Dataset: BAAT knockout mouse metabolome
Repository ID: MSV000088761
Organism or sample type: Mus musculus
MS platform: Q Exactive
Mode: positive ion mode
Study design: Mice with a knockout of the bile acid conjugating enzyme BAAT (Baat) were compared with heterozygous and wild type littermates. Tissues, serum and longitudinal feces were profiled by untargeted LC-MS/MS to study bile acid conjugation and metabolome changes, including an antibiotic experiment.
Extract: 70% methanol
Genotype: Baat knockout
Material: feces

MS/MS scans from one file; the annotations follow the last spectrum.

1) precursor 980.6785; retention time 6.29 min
75.026 100 C3H7S+
482.329 87 C27H48NO4S+
428.297 45
446.308 35 C27H44NO2S+
464.322 24
337.251 16 C16H37N2O3S+
209.133 14
319.242 14
92.053 13 C3H10NS+
174.095 8 C8H16NOS+
95.085 8 C7H11+
199.149 8 C15H19+
213.163 7 C16H21+
227.143 7 C16H19O+
157.101 6 C12H13+
91.066 6
227.179 6 C17H23+
133.101 6 C10H13+
93.070 5 C7H9+
107.085 5 C8H11+
119.086 5 C9H11+
147.117 5 C11H15+
2) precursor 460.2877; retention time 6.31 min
75.026 100 C3H7S+
209.132 78 C16H17+
442.276 39 C27H40NO2S+ (loss of H2O)
333.221 18 C24H29O+
92.053 15 C3H10NS+
351.231 14 C24H31O2+
173.096 7 C12H13O+
227.143 6 C16H19O+
119.086 6 C9H11+
460.286 5 C27H42NO3S+ (precursor)
105.070 5 C8H9+
131.085 5 C10H11+
93.070 5 C7H9+
145.102 5 C11H13+
394.273 5 C26H36NO2+ (loss of CH6OS)
81.070 5 C6H9+
315.210 5 C24H27+
155.085 5 C12H11+
199.148 4 C15H19+
183.117 4 C14H15+
194.109 4
157.101 4 C12H13+
3) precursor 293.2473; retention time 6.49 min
81.070 100 C6H9+
67.054 96 C5H7+
95.085 77 C7H11+
293.247 47 C19H33O2+ (precursor)
109.101 28 C8H13+
79.054 23 C6H7+
93.070 22 C7H9+
275.201 21
69.070 18 C5H9+
107.085 17 C8H11+
123.117 16 C9H15+
55.054 15 C4H7+
137.132 13 C10H17+
83.085 13 C6H11+
119.085 13 C9H11+
105.070 12 C8H9+
121.101 12 C9H13+
261.220 12 C18H29O+ (loss of CH4O)
173.132 10
109.065 9 C7H9O+
135.116 9 C10H15+
131.085 8 C10H11+
4) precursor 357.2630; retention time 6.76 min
293.211 100 C18H29O3+ (loss of C2H8O2)
275.200 82 C18H27O2+ (loss of C2H10O3)
81.070 79 C6H9+
95.085 61 C7H11+
67.054 57 C5H7+
109.101 42 C8H13+
93.070 42 C7H9+
107.086 41 C8H11+
79.054 40 C6H7+
69.070 40 C5H9+
121.101 36 C9H13+
55.054 30 C4H7+
105.070 27 C8H9+
325.237 24 C19H33O4+ (loss of CH4O)
119.085 23 C9H11+
91.063 21
145.101 21 C11H13+
133.064 19 C9H9O+
257.190 18 C18H25O+
307.228 17 C19H31O3+ (loss of CH6O2)
133.101 17 C10H13+
147.117 17 C11H15+
5) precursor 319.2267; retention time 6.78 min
301.216 100 C20H29O2+ (loss of H2O)
283.206 48 C20H27O+ (loss of 2 H2O)
173.132 29 C13H17+
149.096 22 C10H13O+
133.101 20 C10H13+
137.096 15 C9H13O+
93.070 14 C7H9+
121.101 12 C9H13+
131.086 11 C10H11+
105.070 11 C8H9+
107.086 11 C8H11+
83.049 10 C5H7O+
95.086 9 C7H11+
319.227 8 C20H31O3+ (precursor)
55.054 8 C4H7+
147.117 8 C11H15+
81.070 7 C6H9+
67.054 7 C5H7+
109.101 7 C8H13+
119.086 7 C9H11+
145.101 7 C11H13+
175.112 7 C12H15O+
6) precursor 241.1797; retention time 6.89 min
71.049 100 C4H7O+
81.070 30 C6H9+
93.070 19 C7H9+
67.054 18 C5H7+
95.085 17 C7H11+
135.117 16 C10H15+
159.117 15 C12H15+ (loss of C2H10O3)
177.127 10 C12H17O+ (loss of C2H8O2)
79.054 10 C6H7+
149.132 9 C11H17+ (loss of C3H8O3)
107.085 7 C8H11+
133.101 6
117.070 6 C9H9+
85.065 6 C5H9O+
131.086 5 C10H11+
209.153 4 C13H21O2+ (loss of CH4O)
55.054 3
105.070 3
69.070 3
97.065 2
111.081 2
53.002 2
7) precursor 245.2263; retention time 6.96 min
245.226 100 C18H29+ (precursor)
81.070 31 C6H9+
67.054 27 C5H7+
133.101 26 C10H13+
93.070 25 C7H9+
161.133 24 C12H17+ (loss of C6H12)
105.070 23 C8H9+
95.086 23 C7H11+
121.101 21 C9H13+
107.085 19 C8H11+
119.086 19 C9H11+
147.117 18 C11H15+ (loss of C7H14)
79.054 18 C6H7+
163.148 15 C12H19+ (loss of C6H10)
149.133 14 C11H17+ (loss of C7H12)
69.070 13 C5H9+
135.117 13 C10H15+
109.101 12 C8H13+
175.148 12 C13H19+ (loss of C5H10)
91.064 12
189.164 10 C14H21+ (loss of C4H8)
55.054 8 C4H7+
8) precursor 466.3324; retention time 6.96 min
75.026 100 C3H7S+
430.313 59 C27H44NOS+ (loss of 2 H2O)
448.324 45 C27H46NO2S+ (loss of H2O)
92.053 19 C3H10NS+
95.085 11 C7H11+
107.085 10 C8H11+
93.070 10 C7H9+
81.070 9 C6H9+
119.085 9 C9H11+
147.117 9 C11H15+
395.293 9
413.303 9
105.070 8 C8H9+
339.267 8 C24H35O+
133.101 8 C10H13+
135.117 7 C10H15+
145.101 7 C11H13+
67.054 6 C5H7+
109.101 6 C8H13+
215.179 6 C16H23+
159.117 6 C12H15+
149.132 6 C11H17+
9) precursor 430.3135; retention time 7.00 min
75.026 100 C3H7S+
430.313 69 C27H44NOS+ (precursor)
92.053 16 C3H10NS+
81.070 10 C6H9+
339.268 10 C24H35O+ (loss of C3H9NS)
107.086 9 C8H11+
93.070 8 C7H9+
105.070 8 C8H9+
119.086 8 C9H11+
95.085 7 C7H11+
109.101 7 C8H13+
133.101 7 C10H13+
159.117 6 C12H15+
161.132 6 C12H17+
215.180 6 C16H23+
121.101 6 C9H13+
147.117 6 C11H15+
135.117 5 C10H15+
145.101 5 C11H13+
67.054 5 C5H7+
131.086 5 C10H11+
174.095 4 C8H16NOS+
10) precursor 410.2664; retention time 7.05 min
238.253 100 C16H32N+
256.263 60 C16H34NO+
410.269 49 C19H41NO6P+ (precursor)
84.081 42 C5H10N+
392.259 34
364.225 19
55.054 17 C4H7+
81.070 14 C6H9+
155.010 10 C3H8O5P+
67.054 10 C5H7+
69.070 9 C5H9+
57.070 9 C4H9+
98.984 9 H4O4P+
83.086 7 C6H11+
95.085 7 C7H11+
357.274 7
119.085 7
293.058 6
109.101 6
56.050 5 C3H6N+
97.101 5 C7H13+
135.080 5
11) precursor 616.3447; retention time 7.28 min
286.068 100 C8H17NO8P+
98.984 25 H4O4P+
109.028 22 C6H5O2+
86.060 18 C4H8NO+
62.060 17 C2H8NO+
243.026 13 C6H12O8P+
207.006 12 C6H8O6P+
81.033 12 C5H5O+
268.058 11 C8H15NO7P+
313.274 10 C19H37O3+
225.015 7 C6H10O7P+
127.039 6 C6H7O3+
58.065 6 C3H8N+
282.276 6
184.036 5 C4H11NO5P+
598.336 5 C27H53NO11P+ (loss of H2O)
162.054 4 C9H8NO2+
95.086 4
171.006 4
142.027 3
69.034 3
540.202 3
12) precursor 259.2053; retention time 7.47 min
259.206 100 C18H27O+ (precursor)
105.070 55 C8H9+
241.195 35 C18H25+ (loss of H2O)
161.132 28 C12H17+ (loss of C6H10O)
119.086 22 C9H11+
147.117 19 C11H15+
143.086 17 C11H11+
79.054 17 C6H7+
81.070 17 C6H9+
67.054 15 C5H7+
95.085 14 C7H11+
93.070 14 C7H9+
55.055 14 C4H7+
131.086 13 C10H11+
69.070 13 C5H9+
203.128 13
117.070 13 C9H9+
139.112 13 C9H15O+
91.066 13
107.085 13 C8H11+
91.060 12
121.102 12 C9H13+
13) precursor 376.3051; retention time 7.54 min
277.216 100 C18H29O2+ (loss of C2H13NO3)
309.242 98 C19H33O3+ (loss of CH9NO2)
121.101 44 C9H13+
93.070 40 C7H9+
81.070 38 C6H9+
67.054 36 C5H7+
135.117 35 C10H15+
95.085 31 C7H11+
107.086 26 C8H11+
79.054 21 C6H7+
109.101 20 C8H13+
341.267 17 C20H37O4+ (loss of H2O + NH3)
55.054 17 C4H7+
119.085 14 C9H11+
69.070 13 C5H9+
83.085 12 C6H11+
147.117 11 C11H15+
259.206 11 C18H27O+
97.101 10 C7H13+
187.133 10 C10H19O3+
71.049 10 C4H7O+
105.070 9 C8H9+
14) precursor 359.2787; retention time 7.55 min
277.216 100 C18H29O2+ (loss of C2H10O3)
309.242 57 C19H33O3+ (loss of CH6O2)
93.070 43 C7H9+
121.101 43 C9H13+
81.070 40 C6H9+
135.117 35 C10H15+
67.054 30 C5H7+
107.085 28 C8H11+
95.085 27 C7H11+
79.054 25 C6H7+
69.070 14 C5H9+
55.054 12 C4H7+
83.085 12 C6H11+
147.117 12 C11H15+
119.085 11 C9H11+
97.065 10 C6H9O+
105.070 10 C8H9+
133.101 10 C10H13+
241.194 9 C18H25+
259.205 9 C18H27O+
159.116 7 C12H15+
109.101 7 C8H13+
15) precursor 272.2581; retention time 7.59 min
62.060 100 C2H8NO+
272.259 23 C16H34NO2+ (precursor)
57.070 15 C4H9+
71.086 10 C5H11+
255.231 10
95.085 6 C7H11+
254.248 5 C16H32NO+ (loss of H2O)
109.101 3
85.101 3 C6H13+
81.070 3 C6H9+
69.070 3 C5H9+
233.135 3
145.887 2
83.085 2 C6H11+
16) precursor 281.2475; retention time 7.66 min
281.247 100 C18H33O2+ (precursor)
81.070 53 C6H9+
95.086 50 C7H11+
69.070 49 C5H9+
55.054 44 C4H7+
83.085 40 C6H11+
67.054 35 C5H7+
97.101 29 C7H13+
93.070 25 C7H9+
133.065 20
57.070 20 C4H9+
121.101 18 C9H13+
79.054 18 C6H7+
109.101 17 C8H13+
249.185 15
107.085 14 C8H11+
119.085 14 C9H11+
133.101 14 C10H13+
263.236 13
123.080 12 C8H11O+
105.070 11 C8H9+
111.117 9 C8H15+
17) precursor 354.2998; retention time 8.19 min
277.216 100 C18H29O2+ (loss of C3H11NO)
309.242 37 C19H33O3+ (loss of C2H7N)
67.054 27 C5H7+
81.070 22 C6H9+
93.070 20 C7H9+
81.033 20 C5H5O+
151.112 17 C10H15O+
95.049 16 C6H7O+
69.070 15 C5H9+
95.086 15 C7H11+
79.054 14 C6H7+
107.085 13 C8H11+
203.127 11
161.132 9 C12H17+
55.054 9 C4H7+
133.101 8 C10H13+
103.075 8 C5H11O2+
53.039 7 C4H5+
91.055 7 C7H7+
83.049 7 C5H7O+
57.070 6 C4H9+
112.956 6
18) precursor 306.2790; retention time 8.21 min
306.279 100 C20H36NO+ (precursor)
98.060 11 C5H8NO+
67.054 11 C5H7+
69.070 10 C5H9+
55.054 9 C4H7+
81.070 8 C6H9+
95.085 4 C7H11+
83.086 3 C6H11+
85.052 2
112.075 2 C6H10NO+
57.070 2 C4H9+
79.054 2 C6H7+
109.101 2 C8H13+
97.101 1 C7H13+
183.780 1
70.888 1
60.961 1
19) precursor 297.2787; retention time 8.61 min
69.070 100 C5H9+
57.070 65 C4H9+
83.086 60 C6H11+
55.055 60 C4H7+
81.070 58 C6H9+
247.242 53 C18H31+ (loss of CH6O2)
95.086 52 C7H11+
97.101 41 C7H13+
121.101 40 C9H13+
135.117 39 C10H15+
265.251 38 C18H33O+ (loss of CH4O)
67.054 37 C5H7+
93.070 33 C7H9+
109.102 32 C8H13+
107.086 32 C8H11+
97.065 31 C6H9O+
79.054 28 C6H7+
71.086 27 C5H11+
149.133 25 C11H17+
111.117 19 C8H15+
111.080 19 C7H11O+
84.081 18
20) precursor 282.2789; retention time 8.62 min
282.279 100 C18H36NO+ (precursor)
72.044 60 C3H6NO+
134.096 8
128.107 6 C7H14NO+
69.070 6 C5H9+
114.091 6 C6H12NO+
105.084 5
71.941 5
92.986 5
57.051 4

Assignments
1 (980.6785): Ion C54H98N3O8S2+, likely [2M+NH4]+ of C27H47NO4S; structure open. Another ion of the same compound would help confirm this. Confidence 0.92.
2 (460.2877): Composition C27H42NO3S+; not identified further. Another ion of the same compound would help confirm this. Confidence 0.94.
3 (293.2473): Composition C19H33O2+; not identified further. Confidence 1.00.
4 (357.2630): Ion C20H37O5+, likely [M+H]+ of C20H36O5; structure open. Confidence 0.90.
5 (319.2267): Composition C20H31O3+; not identified further. Confidence 1.00.
6 (241.1797): Composition C14H25O3+; not identified further. Confidence 0.99.
7 (245.2263): Composition C18H29+; not identified further.
8 (466.3324): Best ion formula, uncertain: C27H48NO3S+. Likely class: Steroids and steroid derivatives. Confidence 0.88.
9 (430.3135): Best ion formula, uncertain: C27H44NOS+. May be an in-source fragment of 8.
10 (410.2664): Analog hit: LPE O-16:1 | [M+H]+ | delta -28.0313 | -C2H4. Formula C19H40NO6P, [M+H]+. The scaffold is a hypothesis.
11 (616.3447): Ion C27H55NO12P+, likely [M+H]+ of C27H54NO12P; structure open. Confidence 0.86.
Candidates for C27H54NO12P [M+H]+, with the chance of each: 17% CCCCCCCCCCCCCCCC(=O)OCC(O)COC1OC(COP(=O)(O)OCCN)C(O)C(O)C1O (in silico) | 83% none of these
12 (259.2053): Composition C18H27O+; not identified further.
13 (376.3051): Ion C20H42NO5+, likely [M+NH4]+ of C20H38O5; structure open.
14 (359.2787): Ion C20H39O5+, likely [M+H]+ of C20H38O5; structure open. Likely class: Fatty Acyls.
15 (272.2581): Neutral formula C16H33NO2 ([M+H]+); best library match Myristoyl Ethanolamide, SMILES CCCCCCCCCCCCCC(=O)NCCO. In shorthand, NAE 14:0. Chain isomers are possible.
16 (281.2475): Tentative: FA 18:2 (C18H32O2, [M+H]+). Ambiguous: Chaulmoogric Acid fits too.
17 (354.2998): Composition C21H40NO3+; not identified further.
18 (306.2790): Ion C20H36NO+, likely [M+H]+ of C20H35NO; structure open. Confidence 0.73.
Candidates for C20H35NO [M+H]+, with the chance of each: 49% 2-[(8Z,11Z)-heptadeca-8,11-dienyl]-4,5-dihydro-1,3-oxazole, CCCCCC=CCC=CCCCCCCCC1=NCCO1 | 51% none of these
19 (297.2787): Best formula C19H36O2 as [M+H]+; not identified further.
20 (282.2789): Composition C18H36NO+; not identified further.
